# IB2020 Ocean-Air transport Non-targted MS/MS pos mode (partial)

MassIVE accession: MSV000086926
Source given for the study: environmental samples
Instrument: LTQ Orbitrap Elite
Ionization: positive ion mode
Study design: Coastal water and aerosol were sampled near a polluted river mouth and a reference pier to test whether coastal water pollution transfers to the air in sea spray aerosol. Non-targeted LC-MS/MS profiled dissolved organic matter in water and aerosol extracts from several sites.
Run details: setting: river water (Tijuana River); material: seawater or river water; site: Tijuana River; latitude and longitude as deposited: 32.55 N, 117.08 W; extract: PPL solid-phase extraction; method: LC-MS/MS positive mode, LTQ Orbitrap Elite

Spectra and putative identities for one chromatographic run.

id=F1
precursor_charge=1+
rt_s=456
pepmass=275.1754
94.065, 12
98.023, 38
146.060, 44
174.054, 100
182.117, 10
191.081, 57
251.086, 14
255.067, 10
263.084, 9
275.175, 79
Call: C16H23N2O2+; most likely C16H22N2O2 as [M+H]+. No structure assigned. Confidence 0.75.
Peaks: m/z 94.065 C6H8N+ (loss of C10H15NO2) | m/z 98.023 C4H4NO2+ (loss of C12H19N) | m/z 146.060 C9H8NO+ (loss of C7H15NO) | m/z 174.054 C10H8NO2+ (loss of C6H15N) | m/z 182.117 C10H16NO2+ (loss of C6H7N) | m/z 191.081 C10H11N2O2+ (loss of C6H12) | m/z 275.175 C16H23N2O2+ (precursor)

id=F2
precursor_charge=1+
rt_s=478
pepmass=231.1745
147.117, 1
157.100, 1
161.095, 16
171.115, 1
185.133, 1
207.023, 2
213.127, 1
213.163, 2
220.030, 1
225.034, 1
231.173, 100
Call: Composition C16H23O+; not identified further. Confidence 0.99.
Peaks: m/z 147.117 C11H15+ (loss of C5H8O) | m/z 157.100 C12H13+ (loss of C4H10O) | m/z 161.095 C11H13O+ (loss of C5H10) | m/z 171.115 C13H15+ (loss of C3H8O) | m/z 185.133 C14H17+ (loss of C2H6O) | m/z 213.163 C16H21+ (loss of H2O) | m/z 231.173 C16H23O+ (precursor)

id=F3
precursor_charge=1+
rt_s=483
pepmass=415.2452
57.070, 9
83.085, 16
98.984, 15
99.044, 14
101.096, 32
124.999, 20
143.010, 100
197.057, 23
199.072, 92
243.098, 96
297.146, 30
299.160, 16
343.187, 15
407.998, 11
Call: Level 3: C18H39O8P | [M+H]+ | CCCCOCCOP(=O)(OCCOCCCC)OCCOCCC(C)O or isomer.
Peaks: m/z 57.070 C4H9+ | m/z 83.085 C6H11+ | m/z 98.984 H4O4P+ | m/z 101.096 C6H13O+ | m/z 124.999 C2H6O4P+ | m/z 143.010 C2H8O5P+ | m/z 197.057 C6H14O5P+ | m/z 199.072 C6H16O5P+ | m/z 243.098 C8H20O6P+ (loss of C10H20O2) | m/z 297.146 C12H26O6P+ (loss of C6H14O2) | m/z 299.160 C12H28O6P+ (loss of C6H12O2) | m/z 343.187 C14H32O7P+ (loss of C4H8O)

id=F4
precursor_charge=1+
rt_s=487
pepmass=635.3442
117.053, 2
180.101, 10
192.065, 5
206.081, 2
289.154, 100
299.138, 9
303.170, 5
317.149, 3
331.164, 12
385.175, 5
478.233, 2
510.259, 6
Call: C35H47N4O7+; most likely C35H46N4O7 as [M+H]+. No structure assigned. Likely class: Tetrapyrroles and derivatives. Confidence 0.96.
Peaks: m/z 180.101 C10H14NO2+ | m/z 192.065 C10H10NO3+ | m/z 289.154 C16H21N2O3+ | m/z 299.138 C17H19N2O3+ | m/z 303.170 C17H23N2O3+ | m/z 331.164 C18H23N2O4+ | m/z 385.175 C21H25N2O5+ | m/z 510.259 C28H36N3O6+ (loss of C7H11NO)

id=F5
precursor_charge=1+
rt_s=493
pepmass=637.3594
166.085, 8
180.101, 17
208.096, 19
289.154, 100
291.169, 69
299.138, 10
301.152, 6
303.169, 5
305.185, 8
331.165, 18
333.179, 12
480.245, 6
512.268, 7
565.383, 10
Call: C35H49N4O7+; most likely C35H48N4O7 as [M+H]+. No structure assigned. Likely class: Tetrapyrroles and derivatives. Confidence 0.91.
Peaks: m/z 166.085 C9H12NO2+ | m/z 180.101 C10H14NO2+ | m/z 208.096 C11H14NO3+ | m/z 289.154 C16H21N2O3+ | m/z 291.169 C16H23N2O3+ | m/z 299.138 C17H19N2O3+ | m/z 303.169 C17H23N2O3+ | m/z 305.185 C17H25N2O3+ | m/z 331.165 C18H23N2O4+ | m/z 333.179 C18H25N2O4+

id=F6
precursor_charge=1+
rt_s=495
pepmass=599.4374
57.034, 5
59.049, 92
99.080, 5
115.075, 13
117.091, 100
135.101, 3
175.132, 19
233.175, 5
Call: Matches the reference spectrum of PPG (10). Formula C30H62O11, ion [M+H]+, structure CC(O)COC(C)COC(C)COC(C)COC(C)COC(C)COC(C)COC(C)COC(C)COC(C)CO. Class: Organic oxygen compounds > Organooxygen compounds.
Peaks: m/z 57.034 C3H5O+ | m/z 59.049 C3H7O+ | m/z 99.080 C6H11O+ | m/z 115.075 C6H11O2+ | m/z 117.091 C6H13O2+ | m/z 175.132 C9H19O3+

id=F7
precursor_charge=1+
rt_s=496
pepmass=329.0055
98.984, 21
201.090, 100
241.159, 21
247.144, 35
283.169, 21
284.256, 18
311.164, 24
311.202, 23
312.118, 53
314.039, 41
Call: No annotation.

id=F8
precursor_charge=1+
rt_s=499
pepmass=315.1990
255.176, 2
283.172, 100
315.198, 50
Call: Best ion formula, uncertain: C17H31O3S+. Confidence 0.51.
Peaks: m/z 283.172 C16H27O2S+ (loss of CH4O) | m/z 315.198 C17H31O3S+ (precursor)

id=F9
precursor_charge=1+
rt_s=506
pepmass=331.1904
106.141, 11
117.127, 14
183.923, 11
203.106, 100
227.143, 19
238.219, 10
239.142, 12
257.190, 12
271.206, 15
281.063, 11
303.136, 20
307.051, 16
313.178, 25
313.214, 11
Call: Composition C20H27O4+; not identified further. Confidence 0.93.
Peaks: m/z 117.127 C7H17O+ | m/z 203.106 C13H15O2+ (loss of C7H12O2) | m/z 227.143 C16H19O+ (loss of C4H8O3) | m/z 239.142 C17H19O+ (loss of C3H8O3) | m/z 313.178 C20H25O3+ (loss of H2O)

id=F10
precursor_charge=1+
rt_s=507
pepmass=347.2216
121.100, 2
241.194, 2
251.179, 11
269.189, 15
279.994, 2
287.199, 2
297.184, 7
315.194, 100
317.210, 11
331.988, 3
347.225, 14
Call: C21H31O4+; most likely C21H30O4 as [M+H]+. No structure assigned. Confidence 0.93.
Candidates for C21H30O4 [M+H]+, with the chance of each: C=C1C(=O)C23CCC4C(C)(C(=O)OC)CCCC4(C)C2CCC1(O)C3 (14%) | C=C1C(=O)C23CCC1CC2C12CCCC(C)(COC1OC)C2CC3O (13%) | C=C1C(=O)C23CCC4C(C)(C(=O)O)CCCC4(C)C2CCC1(OC)C3 (in silico) (6%) | none of these (67%)
Peaks: m/z 251.179 C19H23+ (loss of C2H8O4) | m/z 269.189 C19H25O+ (loss of C2H6O3) | m/z 297.184 C20H25O2+ (loss of CH6O2) | m/z 315.194 C20H27O3+ (loss of CH4O) | m/z 317.210 C20H29O3+ (loss of CH2O)

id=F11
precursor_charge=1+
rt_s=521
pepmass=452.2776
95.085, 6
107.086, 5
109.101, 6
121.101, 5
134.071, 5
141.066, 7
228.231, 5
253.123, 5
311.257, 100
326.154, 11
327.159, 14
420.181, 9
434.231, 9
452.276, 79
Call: Lipid: LPE 16:1 (C21H42NO7P, [M+H]+).
Peaks: m/z 95.085 C7H11+ | m/z 107.086 C8H11+ | m/z 109.101 C8H13+ | m/z 121.101 C9H13+ | m/z 228.231 C14H30NO+ | m/z 311.257 C19H35O3+ (loss of C2H8NO4P) | m/z 452.276 C21H43NO7P+ (precursor)

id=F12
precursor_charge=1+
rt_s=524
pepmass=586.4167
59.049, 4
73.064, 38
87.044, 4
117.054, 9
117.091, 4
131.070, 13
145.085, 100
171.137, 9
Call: C28H60NO11+; most likely C28H56O11 as [M+NH4]+. No structure assigned. Confidence 0.97.
Candidates for C28H56O11 [M+NH4]+, with the chance of each: CCCCCCCOCCOCCOCCOCCOCCOCCOCCOCCOCCC(=O)OCC (30%) | none of these (70%)
Peaks: m/z 73.064 C4H9O+ | m/z 117.054 C5H9O3+ | m/z 117.091 C6H13O2+ | m/z 131.070 C6H11O3+ | m/z 145.085 C7H13O3+ | m/z 171.137 C10H19O2+
